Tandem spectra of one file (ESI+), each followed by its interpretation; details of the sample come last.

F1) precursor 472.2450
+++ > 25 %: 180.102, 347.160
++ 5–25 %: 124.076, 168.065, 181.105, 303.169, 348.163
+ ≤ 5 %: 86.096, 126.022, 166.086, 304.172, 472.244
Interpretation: No confident match or formula. Eluted at 3.3 min.

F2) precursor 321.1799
+++ > 25 %: 108.081 [C7H10N+], 126.091 [C7H12NO+], 150.091 [C9H12NO+], 168.102 [C9H14NO2+], 178.086 [C10H12NO2+], 196.097 [C10H14NO3+], 275.175 [C16H23N2O2+ (CH2O2 lost)], 303.169 [C17H23N2O3+ (H2O lost)]
++ 5–25 %: 55.055 [C4H7+], 83.086 [C6H11+], 136.076 [C8H10NO+], 148.076 [C9H10NO+], 151.095, 166.086 [C9H12NO2+], 169.105, 179.090, 293.185 [C16H25N2O3+ (CO lost)], 321.179 [C17H25N2O4+ precursor]
Interpretation: Ion C17H25N2O4+, likely [M+H]+ of C17H24N2O4; structure open. (p = 0.92). Eluted at 3.2 min.

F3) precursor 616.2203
+++ > 25 %: 148.004, 393.240, 411.251 [C24H36NaO4+], 536.266 [C26H43NNaO7S+ (SO3 lost)], 537.269
++ 5–25 %: 70.065 [C4H8N+], 86.096 [C5H12N+], 136.076 [C8H10NO+], 375.229, 394.243, 412.254, 500.244, 518.255 [C26H41NNaO6S+ (H2O4S lost)], 519.255
+ ≤ 5 %: 126.022, 482.226, 501.247, 538.268
Interpretation: Ion C26H43NNaO10S2+, likely [M+Na]+ of C26H43NO10S2; structure open. (p = 0.99). Eluted at 3.1 min.
Structure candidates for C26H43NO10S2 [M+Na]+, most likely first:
- 0.07 CC(CCC(=O)NCCS(=O)(=O)O)C1CCC2C3C(=O)CC4CC(OS(=O)(=O)O)CCC4(C)C3CC(O)C12C (in silico)
- 0.04 CC(CCC(=O)NCCS(=O)(=O)O)C1CCC2C3C(OS(=O)(=O)O)CC4CC(=O)CCC4(C)C3CC(O)C12C (in silico)
- 0.89 not listed

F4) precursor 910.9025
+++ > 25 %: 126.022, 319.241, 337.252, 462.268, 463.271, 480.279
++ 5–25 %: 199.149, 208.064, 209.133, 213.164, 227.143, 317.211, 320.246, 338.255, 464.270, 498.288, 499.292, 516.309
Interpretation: Unknown. Eluted at 3.3 min.

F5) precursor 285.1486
+++ > 25 %: 107.049 [C7H7O+], 133.065 [C9H9O+]
++ 5–25 %: 108.052, 121.065 [C8H9O+], 135.081 [C9H11O+], 147.081 [C10H11O+], 159.081 [C11H11O+], 171.083, 173.096 [C12H13O+], 239.180, 241.195, 267.142
+ ≤ 5 %: 95.087, 105.070, 133.103, 134.069, 159.119, 185.133
Interpretation: The ion is C18H21O3+. (p = 1.00). Eluted at 3.2 min.

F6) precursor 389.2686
+++ > 25 %: 149.023 [C8H5O3+]
++ 5–25 %: 57.070 [C4H9+], 71.086 [C5H11+], 81.070 [C6H9+], 95.085 [C7H11+], 104.071, 105.070 [C8H9+], 107.086 [C8H11+], 121.101 [C9H13+], 133.103, 145.101 [C11H13+], 159.117 [C12H15+], 167.034 [C8H7O4+], 335.236 [C24H31O+ (3 H2O lost)], 353.247 [C24H33O2+ (2 H2O lost)], 354.250, 371.258 [C24H35O3+ (H2O lost)], 372.260
Interpretation: The ion is C24H37O4+. (p = 1.00). Eluted at 3.4 min.

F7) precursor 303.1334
+++ > 25 %: 180.102 [C10H14NO2+], 257.128 [C15H17N2O2+ (CH2O2 lost)], 285.123 [C16H17N2O3+ (H2O lost)]
++ 5–25 %: 124.076 [C7H10NO+], 229.133 [C14H17N2O+ (C2H2O3 lost)], 243.113 [C14H15N2O2+ (C2H4O2 lost)], 258.132, 286.126, 303.133 [C16H19N2O4+ precursor]
+ ≤ 5 %: 126.022, 138.092, 181.105, 212.107, 214.124, 229.100, 230.137, 240.101, 259.144
Interpretation: The ion is C16H19N2O4+. (p = 0.99). Eluted at 3.1 min.

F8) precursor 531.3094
+++ > 25 %: 126.022 [C2H8NO3S+], 208.064 [C7H14NO4S+], 335.236, 336.240, 460.252 [C26H38NO4S+ (H9NO3 lost)], 478.262 [C26H40NO5S+ (2 H2O + NH3 lost)]
++ 5–25 %: 86.096 [C5H12N+], 209.132, 227.143 [C16H19O+], 235.148, 253.158, 317.226, 353.248, 461.256, 479.266, 480.272, 496.273 [C26H42NO6S+ (H2O + NH3 lost)], 514.283 [C26H44NO7S+ (NH3 lost)]
Interpretation: Ion C26H47N2O7S+, likely [M+NH4]+ of C26H43NO7S; structure open. (p = 0.96). Eluted at 3.1 min.
Structure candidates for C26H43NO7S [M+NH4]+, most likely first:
- 0.44 7-oxo-taurodeoxycholate, CC(CCC(=O)NCCS(=O)(=O)O)C1CCC2C3C(=O)CC4CC(O)CCC4(C)C3CC(O)C12C
- 0.56 not listed

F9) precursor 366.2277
+++ > 25 %: 211.112, 267.174 [C19H23O+ (CH9NO4 lost)], 268.177, 285.184 [C19H25O2+ (CH7NO3 lost)], 331.190 [C20H27O4+ (H2O + NH3 lost)]
++ 5–25 %: 209.133, 212.115, 249.163 [C19H21+], 286.187, 313.179 [C20H25O3+ (2 H2O + NH3 lost)], 314.182, 332.193
+ ≤ 5 %: 59.049 [C3H7O+], 95.085, 173.096 [C12H13O+], 187.112 [C13H15O+], 211.144, 225.127
Interpretation: Ion C20H32NO5+, likely [M+NH4]+ of C20H28O5; structure open. (p = 0.95). Eluted at 3.3 min.

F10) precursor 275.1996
+++ > 25 %: 95.086 [C7H11+], 107.086 [C8H11+], 109.101 [C8H13+], 121.101 [C9H13+], 123.081 [C8H11O+], 229.195 [C17H25+ (CH2O2 lost)], 231.174 [C16H23O+ (C2H4O lost)]
++ 5–25 %: 81.070 [C6H9+], 93.070 [C7H9+], 109.065 [C7H9O+], 133.101 [C10H13+], 139.112 [C9H15O+], 147.081 [C10H11O+], 147.117 [C11H15+], 167.107 [C10H15O2+], 173.133 [C13H17+], 213.164 [C16H21+ (C2H6O2 lost)], 229.160 [C16H21O+ (C2H6O lost)]
Interpretation: The ion is C18H27O2+. (p = 1.00). Eluted at 3.3 min.

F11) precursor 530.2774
+++ > 25 %: 126.022 [C2H8NO3S+], 387.253 [C24H35O4+], 388.256, 512.268 [C26H42NO7S+ (H2O lost)]
++ 5–25 %: 81.070 [C6H9+], 86.096 [C5H12N+], 93.070 [C7H9+], 95.086 [C7H11+], 107.085 [C8H11+], 109.101 [C8H13+], 119.086 [C9H11+], 121.101 [C9H13+], 145.102 [C11H13+], 159.117 [C12H15+], 323.236, 447.347, 513.272
+ ≤ 5 %: 105.070 [C8H9+]
Interpretation: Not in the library, but it fragments like a known compound (CC(CCC(=O)NCCS(=O)(=O)O)C1CCC2C3C=CC4CC(=O)CCC4(C)C3CC(O)C12C) offset by +34.0055 = +H2O2. (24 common, 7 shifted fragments) Ion C26H44NO8S+, neutral C26H43NO8S. Treat the relationship as a lead only. Eluted at 3.4 min.

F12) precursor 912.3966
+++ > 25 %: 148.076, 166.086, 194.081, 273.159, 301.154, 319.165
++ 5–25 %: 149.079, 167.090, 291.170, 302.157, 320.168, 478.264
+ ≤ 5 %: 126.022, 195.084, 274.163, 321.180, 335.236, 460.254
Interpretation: Unknown. Eluted at 3.2 min.

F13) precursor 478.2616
+++ > 25 %: 126.022 [C2H8NO3S+], 208.064 [C7H14NO4S+], 335.236 [C24H31O+], 478.262 [C26H40NO5S+ precursor]
++ 5–25 %: 157.101 [C12H13+], 159.117 [C12H15+], 183.117 [C14H15+], 197.133 [C15H17+], 199.148 [C15H19+], 209.133 [C16H17+], 227.143 [C16H19O+], 235.148 [C18H19+], 253.159 [C18H21O+], 317.226 [C24H29+], 336.240, 337.251 [C24H33O+], 353.247 [C24H33O2+], 460.252 [C26H38NO4S+ (H2O lost)]
Interpretation: The ion is C26H40NO5S+. (p = 1.00). Eluted at 3.1 min.

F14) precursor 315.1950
+++ > 25 %: 147.081 [C10H11O+], 229.134, 251.179 [C19H23+ (CH2O2 + H2O lost)], 253.195 [C19H25+ (CH2O3 lost)], 257.128, 269.189 [C19H25O+ (CH2O2 lost)], 271.144, 289.154, 315.195 [C20H27O3+ precursor]
++ 5–25 %: 81.070 [C6H9+], 95.085 [C7H11+], 133.101 [C10H13+], 145.101 [C11H13+], 149.096 [C10H13O+], 211.148 [C16H19+], 271.204 [C19H27O+ (CO2 lost)], 297.189, 299.138
Interpretation: The ion is C20H27O3+. (p = 0.98). Eluted at 3.2 min.

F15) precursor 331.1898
+++ > 25 %: 147.081 [C10H11O+], 267.174 [C19H23O+ (CH2O2 + H2O lost)]
++ 5–25 %: 107.085 [C8H11+], 133.101 [C10H13+], 145.101 [C11H13+], 148.084, 161.096 [C11H13O+], 173.096 [C12H13O+], 187.112 [C13H15O+], 211.112 [C15H15O+], 225.127 [C16H17O+], 268.177, 313.179 [C20H25O3+ (H2O lost)], 314.182, 331.190 [C20H27O4+ precursor]
+ ≤ 5 %: 95.085 [C7H11+], 153.091 [C9H13O2+], 285.184 [C19H25O2+ (CH2O2 lost)]
Interpretation: The ion is C20H27O4+. (p = 1.00). Eluted at 3.1 min.

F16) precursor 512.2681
+++ > 25 %: 126.022 [C2H8NO3S+]
++ 5–25 %: 105.070 [C8H9+], 107.086 [C8H11+], 133.101 [C10H13+], 145.101 [C11H13+], 147.117 [C11H15+], 159.117 [C12H15+], 175.112 [C12H15O+], 208.064 [C7H14NO4S+], 305.225, 323.236, 333.221, 351.232 [C24H31O2+], 369.242 [C24H33O3+], 387.253 [C24H35O4+], 448.252, 476.247, 494.257 [C26H40NO6S+ (H2O lost)]
Interpretation: Level 3: related to the [M+H-2H2O]+ ion of taurohyocholic acid, CC(CCC(=O)NCCS(=O)(=O)O)C1CCC2C3C(O)C(O)C4CC(O)CCC4(C)C3CCC12C, with +O2 (+31.9898 Da). 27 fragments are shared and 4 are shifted. That gives C26H42NO7S+. The scaffold is a hypothesis. Possibly an in-source product of F11. Eluted at 3.4 min.

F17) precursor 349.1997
+++ > 25 %: 243.174 [C17H23O+], 257.189 [C18H25O+ (C2H4O4 lost)], 267.174 [C19H23O+ (CH6O4 lost)], 268.177, 285.184 [C19H25O2+ (CH2O2 + H2O lost)], 286.188, 303.194 [C19H27O3+ (CH2O2 lost)], 331.190 [C20H27O4+ (H2O lost)], 332.192, 349.200 [C20H29O5+ precursor]
++ 5–25 %: 95.085 [C7H11+], 107.085 [C8H11+], 109.101 [C8H13+], 151.112 [C10H15O+], 161.096 [C11H13O+], 211.112, 239.179 [C18H23+], 313.179 [C20H25O3+ (2 H2O lost)]
Interpretation: The ion is C20H29O5+. (p = 1.00). Eluted at 3.3 min.

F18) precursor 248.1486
+++ > 25 %: 121.101 [C9H13+], 124.087, 131.086 [C10H11+], 149.096 [C10H13O+ (CH9NO4 lost)], 167.107 [C10H15O2+ (CH7NO3 lost)], 195.105
++ 5–25 %: 67.055 [C5H7+], 79.055 [C6H7+], 93.070 [C7H9+], 107.087 [C8H11+], 119.087, 122.106, 139.114, 168.112, 179.096, 185.117 [C10H17O3+ (CH5NO2 lost)], 203.146, 213.115
Interpretation: Ion C11H22NO5+, likely [M+NH4]+ of C11H18O5; structure open. (p = 0.97). Eluted at 3.1 min.

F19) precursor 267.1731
+++ > 25 %: 211.112 [C15H15O+ (C4H8 lost)], 267.174 [C19H23O+ precursor]
++ 5–25 %: 81.070 [C6H9+], 95.085 [C7H11+], 167.085 [C13H11+], 169.101 [C13H13+ (C6H10O lost)], 173.096 [C12H13O+ (C7H10 lost)], 187.112 [C13H15O+ (C6H8 lost)], 193.101 [C15H13+ (C4H10O lost)], 207.117 [C16H15+ (C3H8O lost)], 209.132 [C16H17+ (C3H6O lost)], 210.138, 212.115, 225.127 [C16H17O+ (C3H6 lost)], 249.164 [C19H21+ (H2O lost)]
+ ≤ 5 %: 107.085, 181.102 [C14H13+ (C5H10O lost)], 197.096 [C14H13O+ (C5H10 lost)]
Interpretation: The ion is C19H23O+. (p = 0.99). Eluted at 3.3 min.

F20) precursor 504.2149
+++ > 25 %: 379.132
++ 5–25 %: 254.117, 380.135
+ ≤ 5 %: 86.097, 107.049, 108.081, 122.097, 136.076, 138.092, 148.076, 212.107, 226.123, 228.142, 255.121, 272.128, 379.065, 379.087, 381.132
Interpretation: Not annotated. Eluted at 3.2 min.

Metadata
Species: Mus musculus
Mass spectrometer: Q-Exactive
Study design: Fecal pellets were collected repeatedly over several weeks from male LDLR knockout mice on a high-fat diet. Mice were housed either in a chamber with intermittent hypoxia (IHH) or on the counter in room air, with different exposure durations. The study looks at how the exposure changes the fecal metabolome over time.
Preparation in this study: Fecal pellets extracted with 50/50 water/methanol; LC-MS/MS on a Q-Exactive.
Extract: 50/50 water/methanol
Cage: 1
Genotype: LDLR knockout
Medium: high-fat diet
Treatment: intermittent hypoxia (IHH)
Setting: In chamber
Dose: 8 weeks
Latitude and longitude as deposited: 32.84 N, 117.26 W
Material: feces
Time: collection 13
Project: Mouse Fecal Metabolites
